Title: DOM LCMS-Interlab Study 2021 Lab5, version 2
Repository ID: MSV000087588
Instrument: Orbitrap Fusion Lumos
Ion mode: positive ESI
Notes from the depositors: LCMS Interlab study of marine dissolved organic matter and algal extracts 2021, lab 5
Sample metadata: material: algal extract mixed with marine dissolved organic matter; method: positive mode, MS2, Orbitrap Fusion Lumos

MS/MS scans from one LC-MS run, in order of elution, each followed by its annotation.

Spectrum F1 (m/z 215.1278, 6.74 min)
+++ [above 50% of base peak]: m/z 119.085 [C9H11+ (C2H8O4 lost)] / 137.096 [C9H13O+ (C2H6O3 lost)]
++ [10-50%]: m/z 91.054 [C7H7+] / 93.070 [C7H9+] / 95.085 [C7H11+] / 109.101 [C8H13+] / 147.080 [C10H11O+ (CH8O3 lost)] / 165.091 [C10H13O2+ (CH6O2 lost)] / 201.112 [C10H17O4+ (CH2 lost)]
+ [below 10%]: m/z 67.054 [C5H7+]
Annotation?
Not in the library, but it fragments like 10-Methoxy-10-oxodecanoic acid (COC(=O)CCCCCCCCC(=O)O) offset by -2.0157 = -H2. Likely C11H18O4, observed as [M+H]+. Likely change: two fewer hydrogens (one more ring or double bond). The link is tentative.

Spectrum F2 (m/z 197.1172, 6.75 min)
+++ [above 50% of base peak]: m/z 119.085 [C9H11+ (C2H6O3 lost)] / 137.096 [C9H13O+ (C2H4O2 lost)]
++ [10-50%]: m/z 67.054 [C5H7+] / 91.054 [C7H7+] / 93.070 [C7H9+] / 113.059 [C6H9O2+ (C5H8O lost)] / 123.080 [C8H11O+ (C3H6O2 lost)] / 147.080 [C10H11O+ (CH6O2 lost)] / 165.091 [C10H13O2+ (CH4O lost)]
+ [below 10%]: m/z 95.049 [C6H7O+]
Best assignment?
The ion is C11H17O3+.

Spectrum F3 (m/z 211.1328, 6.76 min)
+++ [above 50% of base peak]: m/z 81.070 [C6H9+] / 105.070 [C8H9+] / 109.065 [C7H9O+] / 133.101 [C10H13+ (C2H6O3 lost)] / 135.080 [C9H11O+ (C3H8O2 lost)] / 137.060 [C8H9O2+ (C4H10O lost)] / 151.075 [C9H11O2+ (C3H8O lost)] / 151.112 [C10H15O+ (C2H4O2 lost)] / 179.106 [C11H15O2+ (CH4O lost)]
++ [10-50%]: m/z 137.096 [C9H13O+ (C3H6O2 lost)]
What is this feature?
The ion is C12H19O3+.

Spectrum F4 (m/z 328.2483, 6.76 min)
+++ [above 50% of base peak]: m/z 158.118 [C8H16NO2+] / 176.128 [C8H18NO3+] / 328.248 [C18H34NO4+ precursor]
++ [10-50%]: m/z 95.085 / 98.096 / 123.080 [C8H11O+] / 140.107 [C8H14NO+] / 141.091 / 311.221
+ [below 10%]: m/z 81.070
Best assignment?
Level 3: C18H33NO4 | [M+H]+ | CC(C)CC1NC(=O)CCCCCCCC(C)OC(=O)CC1O or isomer

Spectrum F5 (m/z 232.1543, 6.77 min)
+++ [above 50% of base peak]: m/z 119.085 [C9H11+] / 137.096 [C9H13O+ (C2H9NO3 lost)] / 165.091 [C10H13O2+ (CH9NO2 lost)] / 201.112 [C10H17O4+ (CH5N lost)]
++ [10-50%]: m/z 91.054 [C7H7+] / 95.085 [C7H11+] / 109.101 [C8H13+] / 147.080 [C10H11O+ (CH11NO3 lost)] / 197.117 [C11H17O3+ (H2O + NH3 lost)] / 215.128 [C11H19O4+ (NH3 lost)]
Which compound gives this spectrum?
The ion is C11H22NO4+.

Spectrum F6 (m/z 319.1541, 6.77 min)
+++ [above 50% of base peak]: m/z 259.133 [C16H19O3+ (C2H4O2 lost)] / 301.143 [C18H21O4+ (H2O lost)] / 319.154 [C18H23O5+ precursor]
++ [10-50%]: m/z 185.096 [C13H13O+] / 199.111 [C14H15O+] / 213.091 [C14H13O2+] / 213.127 [C15H17O+] / 241.122 [C16H17O2+ (C2H6O3 lost)] / 255.138 [C17H19O2+ (CH2O2 + H2O lost)] / 259.096 [C15H15O4+ (C3H8O lost)]
Best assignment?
The ion is C18H23O5+.

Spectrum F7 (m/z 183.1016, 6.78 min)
+++ [above 50% of base peak]: m/z 91.054 [C7H7+ (C3H8O3 lost)] / 93.070 [C7H9+ (C3H6O3 lost)] / 95.085 [C7H11+ (C3H4O3 lost)] / 119.085 [C9H11+ (CH2O2 + H2O lost)] / 137.096 [C9H13O+ (CH2O2 lost)]
++ [10-50%]: m/z 67.054 [C5H7+] / 109.101 [C8H13+ (C2H2O3 lost)] / 113.963 / 123.080 [C8H11O+ (C2H4O2 lost)] / 165.091 [C10H13O2+ (H2O lost)]
Which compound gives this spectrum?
The ion is C10H15O3+.

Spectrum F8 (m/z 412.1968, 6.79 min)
+++ [above 50% of base peak]: m/z 317.138 [C18H21O5+ (C2H9NO3 lost)] / 363.144 [C19H23O7+ (CH7NO lost)] / 377.159 [C20H25O7+ (H2O + NH3 lost)] / 395.170 [C20H27O8+ (NH3 lost)]
++ [10-50%]: m/z 289.143 [C17H21O4+] / 331.154 [C19H23O5+ (CH7NO3 lost)] / 345.133 [C19H21O6+ (CH9NO2 lost)] / 349.165 [C19H25O6+ (CH5NO2 lost)] / 359.149 [C20H23O6+ (2 H2O + NH3 lost)] / 395.133
Which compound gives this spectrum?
Ion C20H30NO8+, likely [M+NH4]+ of C20H26O8; structure open.

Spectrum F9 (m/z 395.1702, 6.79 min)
+++ [above 50% of base peak]: m/z 237.091 / 243.101 [C15H15O3+] / 257.117 [C16H17O3+] / 285.112 [C17H17O4+] / 303.122 [C17H19O5+ (C3H8O3 lost)] / 317.138 [C18H21O5+ (C2H6O3 lost)] / 335.149 [C18H23O6+ (C2H4O2 lost)] / 345.133 [C19H21O6+ (CH6O2 lost)] / 377.159 [C20H25O7+ (H2O lost)] / 395.170 [C20H27O8+ precursor]
Which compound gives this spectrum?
The ion is C20H27O8+.

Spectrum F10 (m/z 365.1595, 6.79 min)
+++ [above 50% of base peak]: m/z 287.127 [C17H19O4+ (C2H6O3 lost)] / 305.138 [C17H21O5+ (C2H4O2 lost)] / 365.159 [C19H25O7+ precursor]
++ [10-50%]: m/z 227.106 [C15H15O2+] / 231.101 [C14H15O3+] / 245.117 [C15H17O3+] / 259.133 [C16H19O3+] / 273.112 [C16H17O4+ (C3H8O3 lost)] / 333.133 [C18H21O6+ (CH4O lost)] / 347.148 [C19H23O6+ (H2O lost)]
Best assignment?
Ion C19H25O7+, likely [M+H]+ of C19H24O7; structure open.

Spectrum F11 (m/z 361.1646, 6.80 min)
+++ [above 50% of base peak]: m/z 361.164 [C20H25O6+ precursor]
++ [10-50%]: m/z 213.091 [C14H13O2+] / 241.122 [C16H17O2+] / 255.138 [C17H19O2+] / 283.133 [C18H19O3+ (C2H6O3 lost)] / 287.128 [C17H19O4+ (C3H6O2 lost)] / 301.107 [C17H17O5+ (C3H8O lost)] / 301.143 [C18H21O4+ (C2H4O2 lost)] / 315.159 [C19H23O4+ (CH2O2 lost)] / 343.154 [C20H23O5+ (H2O lost)]
What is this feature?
The ion is C20H25O6+. Possibly formed in the source.

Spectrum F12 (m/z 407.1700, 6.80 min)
+++ [above 50% of base peak]: m/z 407.169 [C21H27O8+ precursor]
++ [10-50%]: m/z 241.122 [C16H17O2+] / 255.101 [C16H15O3+] / 269.117 [C17H17O3+] / 287.128 [C17H19O4+] / 315.122 [C18H19O5+ (C3H8O3 lost)] / 329.138 [C19H21O5+ (C2H6O3 lost)] / 347.149 [C19H23O6+ (C2H4O2 lost)] / 375.144 [C20H23O7+ (CH4O lost)] / 389.159 [C21H25O7+ (H2O lost)]
Which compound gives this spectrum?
Ion formula probably C21H27O8+.

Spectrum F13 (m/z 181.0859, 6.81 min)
+++ [above 50% of base peak]: m/z 93.070 [C7H9+ (C3H4O3 lost)] / 135.080 [C9H11O+ (CH2O2 lost)] / 153.091 [C9H13O2+ (CO lost)] / 181.086 [C10H13O3+ precursor]
++ [10-50%]: m/z 55.018 [C3H3O+] / 79.054 [C6H7+] / 91.054 [C7H7+ (C3H6O3 lost)] / 107.085 [C8H11+ (C2H2O3 lost)] / 111.044 [C6H7O2+ (C4H6O lost)] / 117.070 [C9H9+ (CH2O2 + H2O lost)]
Annotation?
The ion is C10H13O3+.

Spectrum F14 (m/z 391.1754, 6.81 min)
+++ [above 50% of base peak]: m/z 391.175 [C21H27O7+ precursor]
++ [10-50%]: m/z 271.133 [C17H19O3+] / 285.148 [C18H21O3+] / 299.127 [C18H19O4+ (C3H8O3 lost)] / 313.143 [C19H21O4+ (C2H6O3 lost)] / 331.117 [C18H19O6+ (C3H8O lost)] / 331.154 [C19H23O5+ (C2H4O2 lost)] / 345.170 [C20H25O5+ (CH2O2 lost)] / 359.149 [C20H23O6+ (CH4O lost)] / 373.165 [C21H25O6+ (H2O lost)]
Which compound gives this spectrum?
The ion is C21H27O7+.

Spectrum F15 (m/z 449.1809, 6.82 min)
+++ [above 50% of base peak]: m/z 449.179 [C23H29O9+ precursor]
++ [10-50%]: m/z 325.144 / 329.138 [C19H21O5+] / 357.133 [C20H21O6+ (C3H8O3 lost)] / 371.149 [C21H23O6+ (C2H6O3 lost)] / 389.160 / 403.175 [C22H27O7+ (CH2O2 lost)] / 417.155 / 431.170 [C23H27O8+ (H2O lost)] / 431.206
Best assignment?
The ion is C23H29O9+.

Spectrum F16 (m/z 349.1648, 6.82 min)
+++ [above 50% of base peak]: m/z 185.096 [C13H13O+] / 203.106 [C13H15O2+] / 213.091 [C14H13O2+] / 217.122 [C14H17O2+] / 231.101 [C14H15O3+] / 245.117 [C15H17O3+] / 259.096 [C15H15O4+ (C4H10O2 lost)] / 273.112 [C16H17O4+ (C3H8O2 lost)] / 291.122 [C16H19O5+ (C3H6O lost)] / 319.117 [C17H19O6+ (C2H6 lost)]
Annotation?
The ion is C19H25O6+.

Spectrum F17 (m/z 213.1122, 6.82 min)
+++ [above 50% of base peak]: m/z 135.080 [C9H11O+ (C2H6O3 lost)] / 153.091 [C9H13O2+ (C2H4O2 lost)] / 181.086 [C10H13O3+ (CH4O lost)]
++ [10-50%]: m/z 93.070 [C7H9+] / 107.085 [C8H11+] / 117.070 [C9H9+ (C2H8O4 lost)] / 139.075 [C8H11O2+ (C3H6O2 lost)]
+ [below 10%]: m/z 111.044 [C6H7O2+] / 111.080 [C7H11O+] / 163.075 [C10H11O2+ (CH6O2 lost)]
What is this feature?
The ion is C11H17O4+.

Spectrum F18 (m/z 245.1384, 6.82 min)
+++ [above 50% of base peak]: m/z 135.080 [C9H11O+] / 153.091 [C9H13O2+ (C3H8O3 lost)] / 181.086 [C10H13O3+ (C2H8O2 lost)]
++ [10-50%]: m/z 93.070 [C7H9+] / 139.075 [C8H11O2+]
+ [below 10%]: m/z 107.085 [C8H11+] / 111.080 [C7H11O+] / 117.070 [C9H9+] / 157.101 / 185.096
Annotation?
Ion C12H21O5+, likely [M+H]+ of C12H20O5; structure open.

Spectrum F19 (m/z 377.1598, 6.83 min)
+++ [above 50% of base peak]: m/z 377.159 [C20H25O7+ precursor]
++ [10-50%]: m/z 257.117 [C16H17O3+] / 271.133 [C17H19O3+] / 285.112 [C17H17O4+ (C3H8O3 lost)] / 299.128 [C18H19O4+ (C2H6O3 lost)] / 317.138 [C18H21O5+ (C2H4O2 lost)] / 327.123 [C19H19O5+ (CH6O2 lost)] / 331.154 [C19H23O5+ (CH2O2 lost)] / 345.133 / 359.149 [C20H23O6+ (H2O lost)]
Identity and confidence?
The ion is C20H25O7+.

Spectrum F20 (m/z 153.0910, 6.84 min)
+++ [above 50% of base peak]: m/z 153.091 [C9H13O2+ precursor]
++ [10-50%]: m/z 55.054 [C4H7+ (C5H6O2 lost)] / 67.054 [C5H7+ (C4H6O2 lost)] / 79.054 [C6H7+ (C3H6O2 lost)] / 83.049 [C5H7O+ (C4H6O lost)] / 93.070 [C7H9+ (C2H4O2 lost)] / 107.049 [C7H7O+ (C2H6O lost)] / 107.085 [C8H11+ (CH2O2 lost)] / 111.044 [C6H7O2+ (C3H6 lost)] / 125.060 [C7H9O2+ (C2H4 lost)]
What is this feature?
The ion is C9H13O2+.

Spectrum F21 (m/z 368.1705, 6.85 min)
+++ [above 50% of base peak]: m/z 262.107 [C14H16NO4+]
++ [10-50%]: m/z 294.133 [C15H20NO5+ (C3H6O2 lost)] / 368.170 [C18H26NO7+ precursor]
+ [below 10%]: m/z 139.039 / 220.096 [C12H14NO3+] / 304.118 [C16H18NO5+ (C2H8O2 lost)] / 333.169 / 336.144 [C17H22NO6+ (CH4O lost)] / 351.143 / 351.180
Identity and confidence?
The ion is C18H26NO7+.

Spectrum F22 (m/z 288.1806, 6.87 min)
+++ [above 50% of base peak]: m/z 239.127 [C13H19O4+ (CH7NO lost)]
++ [10-50%]: m/z 101.023 [C4H5O3+] / 111.044 [C6H7O2+] / 121.101 [C9H13+] / 137.059 [C8H9O2+] / 175.111 [C12H15O+] / 179.106 [C11H15O2+] / 193.122 [C12H17O2+ (C2H9NO3 lost)] / 203.106 [C13H15O2+ (CH11NO3 lost)] / 221.117 [C13H17O3+ (CH9NO2 lost)]
What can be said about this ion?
The ion is C14H26NO5+.

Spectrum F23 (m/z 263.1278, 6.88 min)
+++ [above 50% of base peak]: m/z 203.070 [C12H11O3+ (C3H8O lost)] / 203.106 [C13H15O2+ (C2H4O2 lost)] / 263.128 [C15H19O4+ precursor]
++ [10-50%]: m/z 143.085 [C11H11+] / 157.101 [C12H13+] / 161.096 [C11H13O+] / 175.075 [C11H11O2+ (C4H8O2 lost)] / 175.111 [C12H15O+ (C3H4O3 lost)] / 189.091 [C12H13O2+ (C3H6O2 lost)] / 217.122 [C14H17O2+ (CH2O2 lost)]
Annotation?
The ion is C15H19O4+.

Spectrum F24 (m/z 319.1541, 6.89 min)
+++ [above 50% of base peak]: m/z 259.133 [C16H19O3+ (C2H4O2 lost)] / 319.153 [C18H23O5+ precursor]
++ [10-50%]: m/z 185.096 [C13H13O+] / 199.111 [C14H15O+] / 231.101 [C14H15O3+ (C4H8O2 lost)] / 241.122 [C16H17O2+ (C2H6O3 lost)] / 245.117 [C15H17O3+ (C3H6O2 lost)] / 259.096 [C15H15O4+ (C3H8O lost)] / 273.148 [C17H21O3+ (CH2O2 lost)] / 301.143 [C18H21O4+ (H2O lost)]
What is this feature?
The ion is C18H23O5+.

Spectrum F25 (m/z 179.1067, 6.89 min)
+++ [above 50% of base peak]: m/z 91.054 [C7H7+ (C4H8O2 lost)] / 105.070 [C8H9+ (C3H6O2 lost)] / 119.085 [C9H11+ (C2H4O2 lost)] / 133.101 [C10H13+ (CH2O2 lost)] / 179.106 [C11H15O2+ precursor]
++ [10-50%]: m/z 81.033 [C5H5O+ (C6H10O lost)] / 81.070 [C6H9+ (C5H6O2 lost)] / 95.049 [C6H7O+ (C5H8O lost)] / 151.112 [C10H15O+ (CO lost)] / 161.096 [C11H13O+ (H2O lost)]
Which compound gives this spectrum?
The ion is C11H15O2+.

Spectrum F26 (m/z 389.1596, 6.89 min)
+++ [above 50% of base peak]: m/z 389.159 [C21H25O7+ precursor]
++ [10-50%]: m/z 269.117 [C17H17O3+] / 283.133 [C18H19O3+] / 311.128 [C19H19O4+ (C2H6O3 lost)] / 329.138 [C19H21O5+ (C2H4O2 lost)] / 329.998 / 343.154 [C20H23O5+ (CH2O2 lost)] / 357.133 [C20H21O6+ (CH4O lost)] / 371.149 [C21H23O6+ (H2O lost)] / 371.185
What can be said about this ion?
The ion is C21H25O7+.

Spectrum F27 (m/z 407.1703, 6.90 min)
+++ [above 50% of base peak]: m/z 407.169 [C21H27O8+ precursor]
++ [10-50%]: m/z 269.117 [C17H17O3+] / 287.127 [C17H19O4+] / 297.112 [C18H17O4+] / 301.143 [C18H21O4+] / 315.122 [C18H19O5+ (C3H8O3 lost)] / 329.138 [C19H21O5+ (C2H6O3 lost)] / 347.149 [C19H23O6+ (C2H4O2 lost)] / 375.143 [C20H23O7+ (CH4O lost)] / 389.159 [C21H25O7+ (H2O lost)]
Best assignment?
The ion is C21H27O8+.

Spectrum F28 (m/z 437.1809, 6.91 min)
+++ [above 50% of base peak]: m/z 437.180 [C22H29O9+ precursor]
++ [10-50%]: m/z 285.112 [C17H17O4+] / 299.128 [C18H19O4+] / 327.122 [C19H19O5+] / 345.133 [C19H21O6+ (C3H8O3 lost)] / 359.148 [C20H23O6+ (C2H6O3 lost)] / 377.159 [C20H25O7+ (C2H4O2 lost)] / 387.143 [C21H23O7+ (CH6O2 lost)] / 405.154 [C21H25O8+ (CH4O lost)] / 419.170 [C22H27O8+ (H2O lost)]
What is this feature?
Ion C22H29O9+, likely [M+H]+ of C22H28O9; structure open.

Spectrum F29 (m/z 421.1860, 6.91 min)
+++ [above 50% of base peak]: m/z 421.185 [C22H29O8+ precursor]
++ [10-50%]: m/z 283.133 [C18H19O3+] / 301.143 [C18H21O4+] / 311.127 [C19H19O4+] / 343.117 [C19H19O6+ (C3H10O2 lost)] / 343.153 [C20H23O5+ (C2H6O3 lost)] / 361.164 [C20H25O6+ (C2H4O2 lost)] / 371.148 [C21H23O6+ (CH6O2 lost)] / 389.160 [C21H25O7+ (CH4O lost)] / 403.175 [C22H27O7+ (H2O lost)]
What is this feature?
The ion is C22H29O8+.

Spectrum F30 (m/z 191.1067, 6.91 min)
+++ [above 50% of base peak]: m/z 131.085 [C10H11+ (C2H4O2 lost)] / 145.101 [C11H13+ (CH2O2 lost)] / 191.106 [C12H15O2+ precursor]
++ [10-50%]: m/z 91.054 [C7H7+] / 93.070 [C7H9+ (C5H6O2 lost)] / 105.070 [C8H9+ (C4H6O2 lost)] / 107.085 [C8H11+ (C4H4O2 lost)] / 117.069 [C9H9+ (C3H6O2 lost)] / 163.111 [C11H15O+ (CO lost)] / 173.096 [C12H13O+ (H2O lost)]
What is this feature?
The ion is C12H15O2+.

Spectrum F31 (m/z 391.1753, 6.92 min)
+++ [above 50% of base peak]: m/z 391.174 [C21H27O7+ precursor]
++ [10-50%]: m/z 271.132 [C17H19O3+] / 285.148 [C18H21O3+] / 299.127 [C18H19O4+ (C3H8O3 lost)] / 313.143 [C19H21O4+ (C2H6O3 lost)] / 331.117 [C18H19O6+ (C3H8O lost)] / 331.154 [C19H23O5+ (C2H4O2 lost)] / 345.169 [C20H25O5+ (CH2O2 lost)] / 359.149 [C20H23O6+ (CH4O lost)] / 373.164 [C21H25O6+ (H2O lost)]
Best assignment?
The ion is C21H27O7+.

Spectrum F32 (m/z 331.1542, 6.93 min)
+++ [above 50% of base peak]: m/z 331.153 [C19H23O5+ precursor]
++ [10-50%]: m/z 211.111 [C15H15O+] / 225.090 [C15H13O2+] / 243.137 [C16H19O2+ (C3H4O3 lost)] / 253.121 [C17H17O2+ (C2H6O3 lost)] / 257.116 [C16H17O3+ (C3H6O2 lost)] / 271.095 [C16H15O4+ (C3H8O lost)] / 271.132 [C17H19O3+ (C2H4O2 lost)] / 285.147 [C18H21O3+ (CH2O2 lost)] / 313.142 [C19H21O4+ (H2O lost)]
Best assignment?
The ion is C19H23O5+. Possibly formed in the source.

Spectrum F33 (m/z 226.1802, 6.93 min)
+++ [above 50% of base peak]: m/z 81.070 [C6H9+] / 83.085 [C6H11+] / 180.174 [C12H22N+ (CH2O2 lost)] / 226.180 [C13H24NO2+ precursor]
++ [10-50%]: m/z 55.054 [C4H7+] / 69.070 [C5H9+] / 95.085 [C7H11+] / 97.101 [C7H13+] / 107.085 [C8H11+] / 163.148 [C12H19+ (CH5NO2 lost)]
Which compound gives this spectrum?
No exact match. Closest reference: FA 13:1;O2 ([M+H-H2O]+ 227.1642), shifted by -0.9840 (+HN -O). That gives C13H24NO2+. Likely change: O replaced by NH (such as acid to amide). Treat the relationship as a lead only.

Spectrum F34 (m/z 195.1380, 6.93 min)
+++ [above 50% of base peak]: m/z 123.080 [C8H11O+ (C4H8O lost)]
++ [10-50%]: m/z 79.054 [C6H7+] / 93.070 [C7H9+] / 95.085 [C7H11+] / 107.085 [C8H11+ (C4H8O2 lost)] / 121.101 [C9H13+ (C3H6O2 lost)] / 135.080 [C9H11O+ (C3H8O lost)] / 135.117 [C10H15+ (C2H4O2 lost)] / 177.127 [C12H17O+ (H2O lost)] / 195.138 [C12H19O2+ precursor]
Identity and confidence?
The ion is C12H19O2+.

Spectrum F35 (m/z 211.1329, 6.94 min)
+++ [above 50% of base peak]: m/z 151.112 [C10H15O+ (C2H4O2 lost)] / 211.133 [C12H19O3+ precursor]
++ [10-50%]: m/z 81.070 [C6H9+] / 87.044 / 91.054 [C7H7+] / 93.070 [C7H9+] / 95.085 [C7H11+] / 107.085 [C8H11+] / 133.101 [C10H13+ (C2H6O3 lost)] / 193.122 [C12H17O2+ (H2O lost)]
Identity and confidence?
Formula C12H18O3, ion [M+H]+. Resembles Jasmonic acid (CCC=CCC1C(=O)CCC1CC(=O)O) but not peak for peak; possibly an isomer. Belongs to Fatty Acyls.

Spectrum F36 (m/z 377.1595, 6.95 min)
+++ [above 50% of base peak]: m/z 377.159 [C20H25O7+ precursor]
++ [10-50%]: m/z 243.101 [C15H15O3+] / 257.117 [C16H17O3+] / 271.133 [C17H19O3+] / 285.112 [C17H17O4+ (C3H8O3 lost)] / 299.128 [C18H19O4+ (C2H6O3 lost)] / 317.138 [C18H21O5+ (C2H4O2 lost)] / 331.154 [C19H23O5+ (CH2O2 lost)] / 345.133 [C19H21O6+ (CH4O lost)] / 359.149 [C20H23O6+ (H2O lost)]
What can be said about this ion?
The ion is C20H25O7+.

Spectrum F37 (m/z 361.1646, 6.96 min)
+++ [above 50% of base peak]: m/z 361.164 [C20H25O6+ precursor]
++ [10-50%]: m/z 241.122 [C16H17O2+] / 255.138 [C17H19O2+] / 269.117 [C17H17O3+ (C3H8O3 lost)] / 283.133 [C18H19O3+ (C2H6O3 lost)] / 301.107 [C17H17O5+ (C3H8O lost)] / 301.143 [C18H21O4+ (C2H4O2 lost)] / 315.159 [C19H23O4+ (CH2O2 lost)] / 329.138 [C19H21O5+ (CH4O lost)] / 343.154 [C20H23O5+ (H2O lost)]
Identity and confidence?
The ion is C20H25O6+.

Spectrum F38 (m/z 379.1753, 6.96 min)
+++ [above 50% of base peak]: m/z 301.143 [C18H21O4+ (C2H6O3 lost)] / 379.175 [C20H27O7+ precursor]
++ [10-50%]: m/z 227.106 [C15H15O2+] / 241.122 [C16H17O2+] / 259.132 [C16H19O3+] / 287.127 [C17H19O4+ (C3H8O3 lost)] / 319.153 [C18H23O5+ (C2H4O2 lost)] / 329.138 [C19H21O5+ (CH6O2 lost)] / 347.149 [C19H23O6+ (CH4O lost)] / 361.164 [C20H25O6+ (H2O lost)]
What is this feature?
Ion C20H27O7+, likely [M+H]+ of C20H26O7; structure open.
